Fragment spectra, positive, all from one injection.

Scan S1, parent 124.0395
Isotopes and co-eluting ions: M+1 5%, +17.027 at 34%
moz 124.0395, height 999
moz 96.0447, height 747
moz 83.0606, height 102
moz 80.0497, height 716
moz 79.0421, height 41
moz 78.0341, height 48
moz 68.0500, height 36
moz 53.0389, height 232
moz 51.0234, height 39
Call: [M+H]+, C6H5NO2, O=C(O)c1cccnc1, nicotinic acid [level 2] Alternative with the same formula: Isonicotinic acid (O=C(O)c1ccncc1). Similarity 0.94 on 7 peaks. Retention 18.8 min. CE 40.
Fragment ions: 124.0395 C6H6NO2+ (precursor); 96.0447 C5H6NO+; 80.0497 C5H6N+; 78.0341 C5H4N+; 68.0500 C4H6N+; 53.0389 C4H5+

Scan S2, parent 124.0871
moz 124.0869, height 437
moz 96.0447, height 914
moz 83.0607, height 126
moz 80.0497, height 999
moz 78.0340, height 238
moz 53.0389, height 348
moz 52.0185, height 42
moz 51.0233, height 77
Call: Ion C6H10N3+, likely [M+H]+ of C6H9N3; structure open. Retention 18.9 min. CE 40.
Chance of each structure for C6H9N3 [M+H]+: 12% benzene-1,3,5-triamine, Nc1cc(N)cc(N)c1; 5% 2,5-dimethylpyrimidin-4-amine, Cc1ncc(C)c(N)n1; 4% 2-amino-4,6-dimethylpyrimidine, Cc1cc(C)nc(N)n1; 79% other
Fragment ions: 124.0869 C6H10N3+ (precursor); 83.0607 C4H7N2+; 80.0497 C5H6N+; 78.0340 C5H4N+; 53.0389 C4H5+; 52.0185 C3H2N+; 51.0233 C4H3+

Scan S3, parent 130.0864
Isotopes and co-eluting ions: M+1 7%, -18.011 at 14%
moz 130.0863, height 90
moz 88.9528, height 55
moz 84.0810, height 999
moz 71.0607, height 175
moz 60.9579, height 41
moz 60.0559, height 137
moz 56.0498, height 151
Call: Ion C6H12NO2+, likely [M+H]+ of C6H11NO2; structure open. Retention 19.0 min. CE 40.
Chance of each structure for C6H11NO2 [M+H]+: 38% Pipecolic acid, O=C(O)C1CCCCN1; 4% cycloleucine, NC1(C(=O)O)CCCC1; 4% N-Methyl-L-proline, CN1CCCC1C(=O)O; 54% other
Fragment ions: 130.0863 C6H12NO2+ (precursor); 84.0810 C5H10N+; 56.0498 C3H6N+

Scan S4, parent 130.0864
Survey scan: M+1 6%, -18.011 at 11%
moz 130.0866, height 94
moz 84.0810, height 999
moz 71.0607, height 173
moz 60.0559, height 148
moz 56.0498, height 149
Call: Ion C6H12NO2+, likely [M+H]+ of C6H11NO2; structure open. Retention 18.9 min. CE 40.
Chance of each structure for C6H11NO2 [M+H]+: 38% Pipecolic acid, O=C(O)C1CCCCN1; 4% cycloleucine, NC1(C(=O)O)CCCC1; 4% N-Methyl-L-proline, CN1CCCC1C(=O)O; 54% other
Fragment ions: 130.0866 C6H12NO2+ (precursor); 84.0810 C5H10N+; 56.0498 C3H6N+

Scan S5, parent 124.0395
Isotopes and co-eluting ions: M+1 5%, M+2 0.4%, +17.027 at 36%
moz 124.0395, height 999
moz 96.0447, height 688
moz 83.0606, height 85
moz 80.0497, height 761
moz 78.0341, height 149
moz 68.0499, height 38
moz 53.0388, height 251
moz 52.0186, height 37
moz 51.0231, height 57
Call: [M+H]+ of nicotinic acid (C6H5NO2); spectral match. O=C(O)c1cccnc1 Alternative with the same formula: Isonicotinic acid (O=C(O)c1ccncc1). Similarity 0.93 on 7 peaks. Retention 18.9 min. CE 40.
Fragment ions: 124.0395 C6H6NO2+ (precursor); 96.0447 C5H6NO+; 80.0497 C5H6N+; 78.0341 C5H4N+; 68.0499 C4H6N+; 53.0388 C4H5+; 52.0186 C3H2N+

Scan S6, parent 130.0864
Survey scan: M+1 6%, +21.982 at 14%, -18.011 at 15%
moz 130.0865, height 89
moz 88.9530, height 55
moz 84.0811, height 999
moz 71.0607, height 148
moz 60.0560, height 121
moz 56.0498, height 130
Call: Ion C6H12NO2+, likely [M+H]+ of C6H11NO2; structure open. Likely class: Carboxylic acids and derivatives. Retention 19.2 min. CE 40.
Chance of each structure for C6H11NO2 [M+H]+: 38% Pipecolic acid, O=C(O)C1CCCCN1; 4% cycloleucine, NC1(C(=O)O)CCCC1; 4% N-Methyl-L-proline, CN1CCCC1C(=O)O; 54% other
Fragment ions: 130.0865 C6H12NO2+ (precursor); 84.0811 C5H10N+; 56.0498 C3H6N+

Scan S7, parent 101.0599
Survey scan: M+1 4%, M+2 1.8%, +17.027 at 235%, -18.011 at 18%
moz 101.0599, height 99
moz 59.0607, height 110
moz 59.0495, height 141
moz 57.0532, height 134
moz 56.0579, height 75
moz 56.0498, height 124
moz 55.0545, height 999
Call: Ion C5H9O2+, likely [M+H]+ of C5H8O2; structure open. Retention 19.3 min. CE 40.
Chance of each structure for C5H8O2 [M+H]+: 44% 5-valerolactone, O=C1CCCCO1; 5% Gamma-Valerolactone, CC1CCC(=O)O1; 51% other
Fragment ions: 101.0599 C5H9O2+ (precursor); 59.0495 C3H7O+; 55.0545 C4H7+

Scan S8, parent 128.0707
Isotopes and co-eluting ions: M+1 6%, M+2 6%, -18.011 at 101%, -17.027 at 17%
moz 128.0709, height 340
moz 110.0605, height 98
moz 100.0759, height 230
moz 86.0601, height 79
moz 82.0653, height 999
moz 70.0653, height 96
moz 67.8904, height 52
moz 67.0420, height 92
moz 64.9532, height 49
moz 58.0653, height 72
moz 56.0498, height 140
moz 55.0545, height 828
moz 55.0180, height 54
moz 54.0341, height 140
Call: Ion formula C6H10NO2+; adduct and structure open. Retention 18.8 min. CE 40.
Fragment ions: 128.0709 C6H10NO2+ (precursor); 110.0605 C6H8NO+; 100.0759 C5H10NO+; 86.0601 C4H8NO+; 82.0653 C5H8N+; 70.0653 C4H8N+; 58.0653 C3H8N+; 56.0498 C3H6N+; 55.0545 C4H7+; 55.0180 C3H3O+; 54.0341 C3H4N+

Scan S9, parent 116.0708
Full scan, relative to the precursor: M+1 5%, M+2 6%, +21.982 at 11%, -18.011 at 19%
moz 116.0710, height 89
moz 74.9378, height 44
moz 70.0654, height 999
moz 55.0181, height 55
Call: Ion C5H10NO2+, likely [M+H]+ of C5H9NO2; structure open. Retention 19.1 min. CE 40.
Chance of each structure for C5H9NO2 [M+H]+: 48% Proline, O=C(O)C1CCCN1; 6% 4-iminopentanoic acid, CC(=N)CCC(=O)O; 46% other
Fragment ions: 116.0710 C5H10NO2+ (precursor); 70.0654 C4H8N+; 55.0181 C3H3O+

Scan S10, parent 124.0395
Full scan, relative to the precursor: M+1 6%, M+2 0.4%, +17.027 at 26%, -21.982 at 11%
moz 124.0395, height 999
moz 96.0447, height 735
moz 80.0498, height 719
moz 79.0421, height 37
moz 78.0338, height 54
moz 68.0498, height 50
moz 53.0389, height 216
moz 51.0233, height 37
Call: Neutral formula C6H5NO2 ([M+H]+); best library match nicotinic acid, SMILES c1ncccc1C(=O)O. The spectrum does not separate it from Isonicotinic acid (O=C(O)c1ccncc1). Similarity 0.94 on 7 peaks. Retention 19.3 min. CE 40.
Fragment ions: 124.0395 C6H6NO2+ (precursor); 96.0447 C5H6NO+; 80.0498 C5H6N+; 78.0338 C5H4N+; 68.0498 C4H6N+; 53.0389 C4H5+

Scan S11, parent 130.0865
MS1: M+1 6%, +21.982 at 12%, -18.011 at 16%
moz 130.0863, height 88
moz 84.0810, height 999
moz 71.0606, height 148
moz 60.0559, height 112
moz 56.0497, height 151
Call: Ion C6H12NO2+, likely [M+H]+ of C6H11NO2; structure open. Likely class: Carboxylic acids and derivatives. Retention 19.3 min. CE 40.
Chance of each structure for C6H11NO2 [M+H]+: 38% Pipecolic acid, O=C(O)C1CCCCN1; 4% cycloleucine, NC1(C(=O)O)CCCC1; 4% N-Methyl-L-proline, CN1CCCC1C(=O)O; 54% other
Fragment ions: 130.0863 C6H12NO2+ (precursor); 84.0810 C5H10N+; 56.0497 C3H6N+

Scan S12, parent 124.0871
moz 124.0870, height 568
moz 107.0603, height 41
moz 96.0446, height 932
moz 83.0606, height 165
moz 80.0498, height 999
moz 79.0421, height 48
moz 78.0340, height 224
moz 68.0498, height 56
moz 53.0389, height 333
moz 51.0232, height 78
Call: Ion C6H10N3+, likely [M+H]+ of C6H9N3; structure open. Retention 18.8 min. CE 40.
Chance of each structure for C6H9N3 [M+H]+: 12% benzene-1,3,5-triamine, Nc1cc(N)cc(N)c1; 5% 2,5-dimethylpyrimidin-4-amine, Cc1ncc(C)c(N)n1; 4% 2-amino-4,6-dimethylpyrimidine, Cc1cc(C)nc(N)n1; 79% other
Fragment ions: 124.0870 C6H10N3+ (precursor); 107.0603 C6H7N2+; 83.0606 C4H7N2+; 80.0498 C5H6N+; 78.0340 C5H4N+; 68.0498 C4H6N+; 53.0389 C4H5+; 51.0232 C4H3+

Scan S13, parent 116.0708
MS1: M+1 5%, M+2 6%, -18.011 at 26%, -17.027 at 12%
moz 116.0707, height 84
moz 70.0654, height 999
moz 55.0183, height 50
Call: Ion C5H10NO2+, likely [M+H]+ of C5H9NO2; structure open. Retention 19.3 min. CE 40.
Chance of each structure for C5H9NO2 [M+H]+: 48% Proline, O=C(O)C1CCCN1; 6% 4-iminopentanoic acid, CC(=N)CCC(=O)O; 46% other
Fragment ions: 116.0707 C5H10NO2+ (precursor); 70.0654 C4H8N+; 55.0183 C3H3O+

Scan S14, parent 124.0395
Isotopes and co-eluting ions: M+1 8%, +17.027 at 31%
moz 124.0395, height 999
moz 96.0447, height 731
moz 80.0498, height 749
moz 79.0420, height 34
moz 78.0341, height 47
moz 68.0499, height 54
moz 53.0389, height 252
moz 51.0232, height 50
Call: Putatively nicotinic acid (C6H5NO2, [M+H]+): n1cccc(C(=O)O)c1 The spectrum does not separate it from Isonicotinic acid (O=C(O)c1ccncc1). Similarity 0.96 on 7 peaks. Retention 19.1 min. CE 40.
Fragment ions: 124.0395 C6H6NO2+ (precursor); 96.0447 C5H6NO+; 80.0498 C5H6N+; 78.0341 C5H4N+; 68.0499 C4H6N+; 53.0389 C4H5+

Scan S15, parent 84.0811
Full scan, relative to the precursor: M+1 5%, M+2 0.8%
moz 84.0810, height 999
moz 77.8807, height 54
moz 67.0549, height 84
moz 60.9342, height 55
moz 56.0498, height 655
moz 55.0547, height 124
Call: Ion formula C5H10N+; adduct and structure open. Retention 18.8 min. CE 40.
Fragment ions: 84.0810 C5H10N+ (precursor); 67.0549 C5H7+; 56.0498 C3H6N+; 55.0547 C4H7+

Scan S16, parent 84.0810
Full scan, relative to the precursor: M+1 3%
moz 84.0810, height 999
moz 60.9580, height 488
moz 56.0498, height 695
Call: Ion formula C5H10N+; adduct and structure open. Retention 19.0 min. CE 40.
Chance of each structure for C5H9N [M+H]+: 14% Pentanenitrile, CCCCC#N; 5% 2-Methylbutyronitrile, CCC(C)C#N; 81% other
Fragment ions: 84.0810 C5H10N+ (precursor); 56.0498 C3H6N+

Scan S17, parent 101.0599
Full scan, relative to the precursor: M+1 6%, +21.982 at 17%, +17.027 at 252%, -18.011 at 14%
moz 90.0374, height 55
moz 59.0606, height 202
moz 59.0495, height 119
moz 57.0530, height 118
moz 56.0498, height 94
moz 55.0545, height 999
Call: Ion C5H9O2+, likely [M+H]+ of C5H8O2; structure open. Retention 19.1 min. CE 40.
Chance of each structure for C5H8O2 [M+H]+: 43% 5-valerolactone, O=C1CCCCO1; 5% Gamma-Valerolactone, CC1CCC(=O)O1; 52% other
Fragment ions: 59.0495 C3H7O+; 55.0545 C4H7+

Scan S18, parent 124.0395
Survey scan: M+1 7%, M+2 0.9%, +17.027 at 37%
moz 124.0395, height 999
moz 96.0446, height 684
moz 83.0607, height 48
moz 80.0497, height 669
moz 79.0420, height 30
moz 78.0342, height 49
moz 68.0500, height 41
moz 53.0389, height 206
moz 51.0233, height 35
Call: [M+H]+ of nicotinic acid (C6H5NO2); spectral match. c1cncc(C(=O)O)c1 Could also be Isonicotinic acid (O=C(O)c1ccncc1). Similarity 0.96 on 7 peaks. Retention 19.0 min. CE 40.
Fragment ions: 124.0395 C6H6NO2+ (precursor); 96.0446 C5H6NO+; 80.0497 C5H6N+; 78.0342 C5H4N+; 68.0500 C4H6N+; 53.0389 C4H5+

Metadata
Sample origin: Homo sapiens
MS platform: Thermo Fusion Tribrid Orbitrap
Extract: 80% methanol with 0.1% formic acid
Material: feces
This injection: chromatography: Reversed phase; BEH C18 column (2.1 × 100 mm, 1.7 µm particle size; ); treatment: defined diet
Title: Global profiling for human feces
Accession: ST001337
